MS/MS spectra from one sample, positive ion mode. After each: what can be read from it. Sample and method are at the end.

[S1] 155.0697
[78.005,43]
[81.042,47]
[81.071,84] (C6H9+)
[81.969,45]
[83.050,256] (C5H7O+)
[85.066,51] (C5H9O+)
[95.087,188]
[97.091,49]
[97.102,52]
[99.046,44] (C5H7O2+)
[101.061,95] (C5H9O2+)
[109.066,60] (C7H9O+)
[109.102,52]
[111.045,270] (C6H7O2+)
[111.082,58] (C7H11O+)
[112.077,111]
[113.061,73] (C6H9O2+)
[127.077,174] (C7H11O2+)
[129.056,155] (C6H9O3+)
[137.097,50]
[138.055,60]
[155.070,999]
Call: Composition C8H11O3+; not identified further. Possibly formed in the source. Observed at 0.1 min.

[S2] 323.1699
[83.050,61] (C5H7O+)
[85.066,15]
[86.068,16]
[89.061,31]
[101.061,24]
[111.044,237] (C6H7O2+)
[129.056,68] (C6H9O3+)
[155.070,389]
[156.075,50]
[173.081,554] (C8H13O4+)
[174.086,75]
[199.098,54]
[217.107,999] (C10H17O5+)
[218.111,155]
[261.136,54] (C12H21O6+)
[307.770,17]
Call: Composition C14H27O8+; not identified further. Likely class: Fatty Acyls. Observed at 0.2 min.

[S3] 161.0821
[79.030,110] (C4H3N2+)
[79.043,18]
[80.051,22]
[87.045,24]
[92.050,101] (C6H6N+)
[93.045,526] (C5H5N2+)
[94.041,25]
[94.054,46]
[95.061,158] (C5H7N2+)
[96.045,241]
[105.046,53] (C6H5N2+)
[107.061,88] (C6H7N2+)
[108.057,56] (C5H6N3+)
[111.056,104]
[114.093,53]
[116.072,28]
[119.062,191] (C7H7N2+)
[120.056,913] (C6H6N3+)
[121.064,262]
[134.071,232] (C7H8N3+)
[136.052,27]
[161.082,999] (precursor)
Call: Composition C8H9N4+; not identified further. Observed at 0.1 min.

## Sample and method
Organism: Homo sapiens
Instrument: Q Exactive
Study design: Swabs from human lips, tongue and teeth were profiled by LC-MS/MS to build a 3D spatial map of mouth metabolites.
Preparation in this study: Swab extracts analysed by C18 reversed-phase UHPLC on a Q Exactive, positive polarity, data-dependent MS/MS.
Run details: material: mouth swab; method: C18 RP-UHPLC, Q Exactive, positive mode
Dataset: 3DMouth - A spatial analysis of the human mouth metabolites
